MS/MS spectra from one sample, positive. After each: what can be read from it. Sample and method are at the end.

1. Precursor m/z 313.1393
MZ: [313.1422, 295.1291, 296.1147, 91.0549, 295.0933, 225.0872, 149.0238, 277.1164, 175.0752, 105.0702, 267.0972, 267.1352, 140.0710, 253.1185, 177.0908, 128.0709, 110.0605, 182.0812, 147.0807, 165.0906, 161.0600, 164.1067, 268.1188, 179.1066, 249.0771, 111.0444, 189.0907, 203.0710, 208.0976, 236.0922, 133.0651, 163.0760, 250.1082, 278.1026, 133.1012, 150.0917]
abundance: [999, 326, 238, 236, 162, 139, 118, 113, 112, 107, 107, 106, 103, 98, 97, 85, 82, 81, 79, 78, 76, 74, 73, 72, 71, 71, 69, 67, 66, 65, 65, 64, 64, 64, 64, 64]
label: ["C14H21N2O6+ precursor", "C14H19N2O5+ (loss of H2O)", "C14H18NO6+ (loss of NH3)", "C7H7+", null, "C10H13N2O4+ (loss of C4H8O2)", "C8H5O3+", null, "C11H11O2+", "C8H9+", null, "C13H19N2O4+ (loss of CH2O2)", "C7H10NO2+", "C12H17N2O4+ (loss of C2H4O2)", "C11H13O2+", "C6H10NO2+", "C6H8NO+", "C9H12NO3+", "C10H11O+", null, "C10H9O2+", "C10H14NO+", "C13H18NO5+ (loss of CH3NO)", "C11H15O2+", "C13H13O5+ (loss of CH8N2O)", "C6H7O2+", null, "C12H11O3+", "C11H14NO3+", "C12H14NO4+ (loss of C2H7NO2)", "C9H9O+", "C10H11O2+", "C13H16NO4+ (loss of CH5NO2)", "C14H16NO5+ (loss of H2O + NH3)", "C10H13+", "C9H12NO+"]
Identity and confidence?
The ion is C14H21N2O6+. Eluted at 1.7 min.

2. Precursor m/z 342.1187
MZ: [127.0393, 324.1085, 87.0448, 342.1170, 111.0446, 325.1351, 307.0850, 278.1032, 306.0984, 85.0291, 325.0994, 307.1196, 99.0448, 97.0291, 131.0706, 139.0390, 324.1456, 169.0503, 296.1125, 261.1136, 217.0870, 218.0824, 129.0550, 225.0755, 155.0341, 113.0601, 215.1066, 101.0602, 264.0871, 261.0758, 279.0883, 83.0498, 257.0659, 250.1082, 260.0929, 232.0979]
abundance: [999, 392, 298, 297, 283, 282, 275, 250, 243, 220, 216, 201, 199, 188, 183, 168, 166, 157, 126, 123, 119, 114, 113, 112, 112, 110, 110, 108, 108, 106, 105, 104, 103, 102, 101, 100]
label: ["C6H7O3+", "C15H18NO7+ (loss of H2O)", "C4H7O2+", "C15H20NO8+ precursor", "C6H7O2+", null, null, "C14H16NO5+ (loss of CH2O2 + H2O)", "C15H16NO6+ (loss of 2 H2O)", "C4H5O2+", null, null, "C5H7O2+", "C5H5O2+", "C6H11O3+", "C7H7O3+", null, "C8H9O4+", null, null, "C13H13O3+", "C12H12NO3+", "C6H9O3+", null, "C7H7O4+", "C6H9O2+", "C14H15O2+", "C5H9O2+", "C13H14NO5+ (loss of C2H6O3)", "C14H13O5+ (loss of CH7NO3)", "C14H15O6+ (loss of CH5NO2)", "C5H7O+", "C11H13O7+ (loss of C4H7NO)", "C13H16NO4+ (loss of C2H4O4)", "C14H14NO4+ (loss of CH6O4)", "C13H14NO3+"]
What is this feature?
Ion C15H20NO8+, likely [M+H]+ of C15H19NO8; structure open. Eluted at 2.1 min.

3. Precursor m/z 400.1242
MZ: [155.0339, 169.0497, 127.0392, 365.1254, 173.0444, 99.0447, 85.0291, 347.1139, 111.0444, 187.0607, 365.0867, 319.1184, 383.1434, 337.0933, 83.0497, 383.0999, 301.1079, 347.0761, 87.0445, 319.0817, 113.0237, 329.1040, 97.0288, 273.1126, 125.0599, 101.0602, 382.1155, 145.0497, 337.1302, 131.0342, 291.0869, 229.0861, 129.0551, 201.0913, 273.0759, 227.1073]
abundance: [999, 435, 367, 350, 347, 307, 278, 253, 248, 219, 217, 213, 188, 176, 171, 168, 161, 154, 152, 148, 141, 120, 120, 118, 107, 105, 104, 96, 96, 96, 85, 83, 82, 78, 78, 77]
label: ["C7H7O4+", "C8H9O4+", "C6H7O3+", null, "C7H9O5+", "C5H7O2+", "C4H5O2+", null, "C6H7O2+", "C8H11O5+", "C17H17O9+ (loss of H2O + NH3)", null, null, "C16H17O8+ (loss of CH5NO2)", "C5H7O+", "C17H19O10+ (loss of NH3)", null, "C17H15O8+ (loss of 2 H2O + NH3)", "C4H7O2+", "C16H15O7+ (loss of CH7NO3)", "C5H5O3+", null, "C5H5O2+", "C16H17O4+", "C7H9O2+", "C5H9O2+", "C17H20NO9+ (loss of H2O)", "C6H9O4+", null, "C5H7O4+", "C15H15O6+", "C14H13O3+", "C6H9O3+", "C13H13O2+", "C15H13O5+", "C15H15O2+"]
What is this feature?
Tentative composition C17H22NO10+. Eluted at 2.3 min.

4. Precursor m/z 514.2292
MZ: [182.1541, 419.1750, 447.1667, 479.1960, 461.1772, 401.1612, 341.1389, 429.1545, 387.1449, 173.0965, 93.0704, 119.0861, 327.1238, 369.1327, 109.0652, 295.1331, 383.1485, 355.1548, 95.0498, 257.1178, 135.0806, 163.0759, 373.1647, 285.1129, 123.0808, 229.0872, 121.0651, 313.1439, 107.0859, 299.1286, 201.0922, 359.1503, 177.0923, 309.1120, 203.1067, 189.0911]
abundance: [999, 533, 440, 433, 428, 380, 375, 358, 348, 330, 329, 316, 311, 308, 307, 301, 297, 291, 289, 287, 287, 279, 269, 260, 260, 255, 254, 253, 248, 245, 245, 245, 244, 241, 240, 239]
label: ["C11H20NO+", null, "C23H27O9+ (loss of CH9NO2)", null, null, "C22H25O7+", null, "C23H25O8+ (loss of CH11NO3)", "C21H23O7+", "C12H13O+", "C7H9+", "C9H11+", null, null, "C7H9O+", null, null, "C21H23O5+", "C6H7O+", "C16H17O3+", "C9H11O+", "C10H11O2+", "C21H25O6+", null, "C8H11O+", "C14H13O3+", "C8H9O+", null, "C8H11+", null, "C13H13O2+", null, "C11H13O2+", null, "C13H15O2+", "C12H13O2+"]
Identity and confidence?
The ion is C24H36NO11+. Eluted at 6.4 min.

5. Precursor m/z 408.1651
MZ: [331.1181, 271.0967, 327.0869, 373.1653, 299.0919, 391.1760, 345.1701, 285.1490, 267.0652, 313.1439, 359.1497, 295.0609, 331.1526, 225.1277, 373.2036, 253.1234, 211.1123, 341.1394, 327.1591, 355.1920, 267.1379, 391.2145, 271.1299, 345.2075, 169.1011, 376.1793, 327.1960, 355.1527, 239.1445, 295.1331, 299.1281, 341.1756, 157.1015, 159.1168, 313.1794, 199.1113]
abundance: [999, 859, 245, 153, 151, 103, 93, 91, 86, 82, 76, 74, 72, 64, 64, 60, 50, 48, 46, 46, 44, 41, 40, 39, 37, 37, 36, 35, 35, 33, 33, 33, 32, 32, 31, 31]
label: ["C18H19O6+ (loss of C2H7NO2)", "C16H15O4+", "C18H15O6+ (loss of C2H11NO2)", null, "C17H15O5+", null, null, "C18H21O3+", null, "C19H21O4+ (loss of CH5NO4)", null, "C17H11O5+", null, "C16H17O+", null, "C17H17O2+", "C15H15O+", null, null, null, "C18H19O2+", null, null, null, null, null, null, null, null, null, null, null, null, null, null, null]
Annotation?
Ion C20H26NO8+, likely [M+NH4]+ of C20H22O8; structure open. Eluted at 7.8 min.

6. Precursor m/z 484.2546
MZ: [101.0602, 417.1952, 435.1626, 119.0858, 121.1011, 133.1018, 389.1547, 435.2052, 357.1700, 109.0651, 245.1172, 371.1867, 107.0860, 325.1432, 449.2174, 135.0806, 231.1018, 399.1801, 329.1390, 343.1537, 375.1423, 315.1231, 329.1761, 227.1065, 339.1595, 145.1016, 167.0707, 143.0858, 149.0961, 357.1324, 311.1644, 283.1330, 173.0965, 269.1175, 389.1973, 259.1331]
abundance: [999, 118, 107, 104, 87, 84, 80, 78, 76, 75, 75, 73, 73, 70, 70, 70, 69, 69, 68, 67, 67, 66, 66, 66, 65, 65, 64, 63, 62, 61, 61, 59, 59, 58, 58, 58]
label: ["C5H9O2+", null, null, "C9H11+", "C9H13+", "C10H13+", null, null, "C21H25O5+", "C7H9O+", null, "C22H27O5+", "C8H11+", null, "C24H33O8+ (loss of H2O + NH3)", "C9H11O+", "C14H15O3+", null, null, null, null, null, null, null, "C21H23O4+", "C11H13+", "C9H11O3+", "C11H11+", "C10H13O+", null, null, null, "C12H13O+", null, "C22H29O6+ (loss of C2H9NO3)", "C16H19O3+"]
Best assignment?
Ion C24H38NO9+, likely [M+NH4]+ of C24H34O9; structure open. Eluted at 8.8 min.

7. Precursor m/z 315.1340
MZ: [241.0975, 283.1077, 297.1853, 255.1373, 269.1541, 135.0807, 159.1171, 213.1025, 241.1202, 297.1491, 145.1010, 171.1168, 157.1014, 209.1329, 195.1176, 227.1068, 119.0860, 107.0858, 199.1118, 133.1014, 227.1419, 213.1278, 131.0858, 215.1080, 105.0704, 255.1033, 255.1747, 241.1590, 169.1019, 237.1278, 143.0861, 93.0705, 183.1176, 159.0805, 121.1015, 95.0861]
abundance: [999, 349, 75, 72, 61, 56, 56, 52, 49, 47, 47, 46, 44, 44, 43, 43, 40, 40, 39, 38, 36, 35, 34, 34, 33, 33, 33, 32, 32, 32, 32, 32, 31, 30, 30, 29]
label: ["C14H13N2O2+ (loss of C3H6O2)", "C16H15N2O3+ (loss of CH4O)", null, null, null, "C9H11O+", "C12H15+", "C13H13N2O+", null, null, "C11H13+", "C13H15+", "C12H13+", "C16H17+", "C15H15+", "C15H15O2+ (loss of C2H4N2O2)", "C9H11+", "C8H11+", null, null, null, null, null, null, null, null, null, null, null, null, null, null, null, null, null, null]
What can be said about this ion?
Ion C17H19N2O4+, likely [M+H]+ of C17H18N2O4; structure open. Eluted at 9.2 min.

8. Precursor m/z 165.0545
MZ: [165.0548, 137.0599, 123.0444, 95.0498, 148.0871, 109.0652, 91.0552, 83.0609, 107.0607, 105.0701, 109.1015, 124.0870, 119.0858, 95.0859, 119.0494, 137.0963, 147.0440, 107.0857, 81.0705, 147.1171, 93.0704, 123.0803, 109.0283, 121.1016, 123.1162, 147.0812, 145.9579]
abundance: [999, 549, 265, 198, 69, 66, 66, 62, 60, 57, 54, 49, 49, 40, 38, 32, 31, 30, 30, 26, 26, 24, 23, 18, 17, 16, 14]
label: ["C9H9O3+ precursor", "C8H9O2+ (loss of CO)", "C7H7O2+ (loss of C2H2O)", "C6H7O+ (loss of C3H2O2)", null, "C7H9O+ (loss of C2O2)", "C7H7+ (loss of C2H2O3)", null, null, null, null, null, null, null, "C8H7O+ (loss of CH2O2)", null, "C9H7O2+ (loss of H2O)", null, "C6H9+ (loss of C3O3)", null, "C7H9+ (loss of C2O3)", null, "C6H5O2+ (loss of C3H4O)", null, null, null, null]
What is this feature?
The ion is C9H9O3+. Eluted at 10.4 min.

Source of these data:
Source given for the study: environmental samples
Mass spectrometer: Q Exactive
Preparation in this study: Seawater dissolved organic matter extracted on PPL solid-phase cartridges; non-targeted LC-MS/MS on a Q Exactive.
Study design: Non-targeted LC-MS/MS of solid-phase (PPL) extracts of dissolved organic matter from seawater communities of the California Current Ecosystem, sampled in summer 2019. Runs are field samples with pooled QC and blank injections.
This injection: setting: California Current Ecosystem, summer 2019; extract: PPL solid-phase extraction; material: seawater dissolved organic matter, PPL extract
Dataset: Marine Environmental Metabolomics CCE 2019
